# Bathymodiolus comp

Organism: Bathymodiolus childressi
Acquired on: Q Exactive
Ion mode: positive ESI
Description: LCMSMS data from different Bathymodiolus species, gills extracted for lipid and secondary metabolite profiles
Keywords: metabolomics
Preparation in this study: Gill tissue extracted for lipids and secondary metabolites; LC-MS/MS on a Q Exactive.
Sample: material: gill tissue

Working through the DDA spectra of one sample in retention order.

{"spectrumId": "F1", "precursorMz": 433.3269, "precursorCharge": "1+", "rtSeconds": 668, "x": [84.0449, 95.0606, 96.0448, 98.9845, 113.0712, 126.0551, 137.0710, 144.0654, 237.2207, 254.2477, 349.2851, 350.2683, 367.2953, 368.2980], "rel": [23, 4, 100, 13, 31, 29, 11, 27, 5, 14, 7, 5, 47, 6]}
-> Ion formula probably C22H45N2O6+.
Peak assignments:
  84.0449 C4H6NO+
  96.0448 C5H6NO+
  113.0712 C5H9N2O+
  126.0551 C6H8NO2+
  137.0710 C7H9N2O+
  144.0654 C6H10NO3+
  254.2477 C16H32NO+ loss of C6H13NO5
  349.2851 C21H37N2O2+ loss of CH8O4
  367.2953 C21H39N2O3+ loss of CH6O3

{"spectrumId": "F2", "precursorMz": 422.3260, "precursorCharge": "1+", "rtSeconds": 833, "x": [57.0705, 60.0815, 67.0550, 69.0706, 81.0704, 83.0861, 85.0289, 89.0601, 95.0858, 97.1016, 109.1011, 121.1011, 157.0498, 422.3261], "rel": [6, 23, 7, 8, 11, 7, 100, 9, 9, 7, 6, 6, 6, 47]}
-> Composition C25H44NO4+; not identified further.
Peak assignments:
  57.0705 C4H9+
  60.0815 C3H10N+
  67.0550 C5H7+
  69.0706 C5H9+
  81.0704 C6H9+
  83.0861 C6H11+
  85.0289 C4H5O2+
  95.0858 C7H11+
  97.1016 C7H13+
  109.1011 C8H13+
  121.1011 C9H13+
  157.0498 C7H9O4+
  422.3261 C25H44NO4+ (precursor)

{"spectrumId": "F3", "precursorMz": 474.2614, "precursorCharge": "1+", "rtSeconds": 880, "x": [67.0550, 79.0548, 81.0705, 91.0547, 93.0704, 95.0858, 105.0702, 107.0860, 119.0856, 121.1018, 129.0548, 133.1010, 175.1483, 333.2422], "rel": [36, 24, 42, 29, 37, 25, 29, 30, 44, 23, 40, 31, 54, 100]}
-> Composition C23H41NO7P+; not identified further.
Peak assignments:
  67.0550 C5H7+
  79.0548 C6H7+
  81.0705 C6H9+
  91.0547 C7H7+
  93.0704 C7H9+
  95.0858 C7H11+
  105.0702 C8H9+
  107.0860 C8H11+
  119.0856 C9H11+
  121.1018 C9H13+
  129.0548 C6H9O3+
  133.1010 C10H13+
  175.1483 C13H19+
  333.2422 C21H33O3+ loss of C2H8NO4P

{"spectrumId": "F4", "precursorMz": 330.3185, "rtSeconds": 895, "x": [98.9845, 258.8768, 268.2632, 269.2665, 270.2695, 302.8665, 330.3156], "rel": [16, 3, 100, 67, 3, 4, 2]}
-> No confident match or formula.

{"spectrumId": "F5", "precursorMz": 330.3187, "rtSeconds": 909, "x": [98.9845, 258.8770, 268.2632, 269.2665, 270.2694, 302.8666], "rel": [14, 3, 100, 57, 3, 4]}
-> No confident match or formula.

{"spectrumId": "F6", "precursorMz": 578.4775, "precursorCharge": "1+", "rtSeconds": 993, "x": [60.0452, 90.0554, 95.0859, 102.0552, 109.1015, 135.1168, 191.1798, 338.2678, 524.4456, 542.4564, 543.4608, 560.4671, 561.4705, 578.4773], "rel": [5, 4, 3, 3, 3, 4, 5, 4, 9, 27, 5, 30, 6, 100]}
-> Likely formula C35H63NO5 ([M+H]+, ion C35H64NO5+).
Peak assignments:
  60.0452 C2H6NO+
  90.0554 C3H8NO2+
  95.0859 C7H11+
  102.0552 C4H8NO2+
  109.1015 C8H13+
  135.1168 C10H15+
  191.1798 C14H23+
  542.4564 C35H60NO3+ loss of 2 H2O
  560.4671 C35H62NO4+ loss of H2O
  578.4773 C35H64NO5+ (precursor)

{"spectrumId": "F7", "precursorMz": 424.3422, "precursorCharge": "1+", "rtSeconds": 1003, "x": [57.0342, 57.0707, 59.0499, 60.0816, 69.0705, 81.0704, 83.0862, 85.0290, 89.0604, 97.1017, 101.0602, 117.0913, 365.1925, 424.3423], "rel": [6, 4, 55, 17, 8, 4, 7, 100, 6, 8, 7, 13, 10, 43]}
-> Composition C25H46NO4+; not identified further.
Peak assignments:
  57.0342 C3H5O+
  59.0499 C3H7O+
  60.0816 C3H10N+
  69.0705 C5H9+
  83.0862 C6H11+
  85.0290 C4H5O2+
  97.1017 C7H13+
  101.0602 C5H9O2+
  117.0913 C6H13O2+
  424.3423 C25H46NO4+ (precursor)

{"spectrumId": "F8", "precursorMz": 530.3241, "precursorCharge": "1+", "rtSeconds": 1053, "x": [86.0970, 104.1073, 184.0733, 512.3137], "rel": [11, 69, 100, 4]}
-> LPC 19:4, C27H48NO7P, [M+H]+; lysophosphatidylcholine by its class-specific fragments.
Peak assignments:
  86.0970 C5H12N+
  104.1073 C5H14NO+
  184.0733 C5H15NO4P+
  512.3137 C27H47NO6P+ loss of H2O

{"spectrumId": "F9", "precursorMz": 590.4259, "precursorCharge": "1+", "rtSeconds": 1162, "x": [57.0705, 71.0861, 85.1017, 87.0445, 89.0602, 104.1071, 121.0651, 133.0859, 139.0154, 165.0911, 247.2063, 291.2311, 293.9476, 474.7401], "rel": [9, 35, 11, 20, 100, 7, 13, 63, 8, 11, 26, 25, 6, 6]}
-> Composition C31H60NO9+; not identified further.
Peak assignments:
  57.0705 C4H9+
  71.0861 C5H11+
  85.1017 C6H13+
  87.0445 C4H7O2+
  121.0651 C8H9O+
  165.0911 C10H13O2+
  247.2063 C17H27O+

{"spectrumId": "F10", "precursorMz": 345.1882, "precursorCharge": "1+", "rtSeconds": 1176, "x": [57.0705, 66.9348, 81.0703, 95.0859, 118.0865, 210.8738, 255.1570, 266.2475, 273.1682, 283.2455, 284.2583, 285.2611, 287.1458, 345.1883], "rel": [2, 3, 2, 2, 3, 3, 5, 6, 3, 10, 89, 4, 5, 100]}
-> Unknown.

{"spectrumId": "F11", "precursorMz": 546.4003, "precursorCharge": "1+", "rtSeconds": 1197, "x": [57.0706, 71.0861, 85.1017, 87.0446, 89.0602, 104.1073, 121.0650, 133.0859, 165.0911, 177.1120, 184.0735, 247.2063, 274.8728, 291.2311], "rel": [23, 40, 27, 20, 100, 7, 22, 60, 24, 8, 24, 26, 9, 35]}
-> Likely formula C29H52O8 ([M+NH4]+, ion C29H56NO8+). Likely class: Phenol ethers.
Structure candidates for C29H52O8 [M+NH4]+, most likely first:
  0.49 CCCCCCCCCc1ccc(OCCOCCOCCOCCOCCOCCOCCO)cc1
  0.06 CCCCCCC(C)(C)c1ccc(OCCOCCOCCOCCOCCOCCOCCO)cc1
  0.05 CCC(C)CCC(CC)c1ccc(OCCOCCOCCOCCOCCOCCOCCO)cc1
  0.03 CC(C)CCCCCCc1ccc(OCCOCCOCCOCCOCCOCCOCCO)cc1
  0.37 other
Peak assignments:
  57.0706 C4H9+
  71.0861 C5H11+
  85.1017 C6H13+
  87.0446 C4H7O2+
  121.0650 C8H9O+
  165.0911 C10H13O2+
  184.0735 C9H12O4+•
  247.2063 C17H27O+

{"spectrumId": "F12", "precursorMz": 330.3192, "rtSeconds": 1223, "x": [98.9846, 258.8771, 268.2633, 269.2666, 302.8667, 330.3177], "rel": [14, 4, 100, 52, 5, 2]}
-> Unknown.

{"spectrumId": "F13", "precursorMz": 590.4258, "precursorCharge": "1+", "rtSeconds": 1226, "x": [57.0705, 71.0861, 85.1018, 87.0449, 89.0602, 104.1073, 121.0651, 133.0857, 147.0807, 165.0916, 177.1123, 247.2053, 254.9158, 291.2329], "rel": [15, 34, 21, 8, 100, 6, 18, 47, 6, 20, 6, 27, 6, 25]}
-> Composition C31H60NO9+; not identified further.
Peak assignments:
  57.0705 C4H9+
  71.0861 C5H11+
  85.1018 C6H13+
  87.0449 C4H7O2+
  121.0651 C8H9O+
  147.0807 C10H11O+
  165.0916 C10H13O2+
  291.2329 C19H31O2+

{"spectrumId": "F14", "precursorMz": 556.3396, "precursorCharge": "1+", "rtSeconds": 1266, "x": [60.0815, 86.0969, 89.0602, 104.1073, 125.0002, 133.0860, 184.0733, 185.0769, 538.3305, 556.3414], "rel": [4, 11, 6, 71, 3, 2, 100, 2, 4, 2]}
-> Lipid: LPC 21:5 (C29H50NO7P, [M+H]+). Double-bond position and branching are not determined.
Peak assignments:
  86.0969 C5H12N+
  104.1073 C5H14NO+
  184.0733 C5H15NO4P+
  538.3305 C29H49NO6P+ loss of H2O
  556.3414 C29H51NO7P+ (precursor)

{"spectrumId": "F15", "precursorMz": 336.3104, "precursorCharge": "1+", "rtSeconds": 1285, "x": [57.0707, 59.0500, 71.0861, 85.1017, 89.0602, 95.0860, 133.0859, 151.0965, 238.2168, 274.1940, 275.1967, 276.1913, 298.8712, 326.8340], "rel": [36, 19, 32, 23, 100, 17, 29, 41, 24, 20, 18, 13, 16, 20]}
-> Composition C18H42NO4+; not identified further. Likely class: Organooxygen compounds.
Peak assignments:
  57.0707 C4H9+
  59.0500 C3H7O+
  71.0861 C5H11+
  85.1017 C6H13+
  95.0860 C7H11+
  151.0965 C6H15O4+ loss of C12H27N
  238.2168 C15H28NO+ loss of C3H14O3

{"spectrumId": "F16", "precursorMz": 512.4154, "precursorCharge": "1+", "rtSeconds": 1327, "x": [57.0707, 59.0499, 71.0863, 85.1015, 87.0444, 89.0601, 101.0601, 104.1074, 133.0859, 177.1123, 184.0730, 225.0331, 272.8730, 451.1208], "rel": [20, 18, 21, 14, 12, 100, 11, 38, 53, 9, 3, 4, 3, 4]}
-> Composition C26H58NO8+; not identified further. Likely class: Organooxygen compounds.
Peak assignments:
  57.0707 C4H9+
  59.0499 C3H7O+
  71.0863 C5H11+
  85.1015 C6H13+
  87.0444 C4H7O2+
  89.0601 C4H9O2+
  101.0601 C5H9O2+
  133.0859 C6H13O3+
  177.1123 C8H17O4+

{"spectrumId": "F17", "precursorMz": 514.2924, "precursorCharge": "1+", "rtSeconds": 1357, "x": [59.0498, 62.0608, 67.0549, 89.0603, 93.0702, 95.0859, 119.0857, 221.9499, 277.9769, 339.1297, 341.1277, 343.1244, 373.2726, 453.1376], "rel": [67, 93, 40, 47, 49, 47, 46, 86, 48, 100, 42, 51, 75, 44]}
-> Fragments are those of a lysophosphatidylethanolamine. Mass fits LPE 21:5, C26H44NO7P, as [M+H]+. Double-bond position and branching are not determined.
Peak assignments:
  59.0498 C3H7O+
  62.0608 C2H8NO+
  67.0549 C5H7+
  93.0702 C7H9+
  95.0859 C7H11+
  119.0857 C9H11+

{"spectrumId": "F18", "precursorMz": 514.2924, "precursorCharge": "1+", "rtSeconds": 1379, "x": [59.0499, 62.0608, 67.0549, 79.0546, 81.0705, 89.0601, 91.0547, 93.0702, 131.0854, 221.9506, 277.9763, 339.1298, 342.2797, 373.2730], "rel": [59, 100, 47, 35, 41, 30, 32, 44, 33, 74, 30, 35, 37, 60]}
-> [M+H]+ of LPE 21:5, C26H44NO7P (rule-based lipid annotation). The chain is known only by its carbons and double bonds.
Peak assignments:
  59.0499 C3H7O+
  62.0608 C2H8NO+
  67.0549 C5H7+
  79.0546 C6H7+
  81.0705 C6H9+
  91.0547 C7H7+
  93.0702 C7H9+
  131.0854 C10H11+
  342.2797 C23H36NO+ loss of C3H9O6P

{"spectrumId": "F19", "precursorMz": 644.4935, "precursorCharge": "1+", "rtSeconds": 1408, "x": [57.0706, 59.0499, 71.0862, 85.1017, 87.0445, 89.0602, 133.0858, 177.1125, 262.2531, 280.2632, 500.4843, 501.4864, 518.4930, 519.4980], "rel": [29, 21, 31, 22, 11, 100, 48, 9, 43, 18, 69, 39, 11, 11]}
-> Composition C32H70NO11+; not identified further.
Peak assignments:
  57.0706 C4H9+
  59.0499 C3H7O+
  71.0862 C5H11+
  85.1017 C6H13+
  87.0445 C4H7O2+
  89.0602 C4H9O2+
  133.0858 C6H13O3+
  177.1125 C8H17O4+
  262.2531 C18H32N+

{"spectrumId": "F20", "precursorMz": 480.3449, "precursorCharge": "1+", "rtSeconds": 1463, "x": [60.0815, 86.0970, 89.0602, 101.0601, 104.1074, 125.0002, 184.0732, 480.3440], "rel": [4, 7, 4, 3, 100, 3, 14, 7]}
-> Composition C24H51NO6P+; not identified further.
Peak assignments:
  86.0970 C5H12N+
  104.1074 C5H14NO+
  184.0732 C5H15NO4P+
  480.3440 C24H51NO6P+ (precursor)
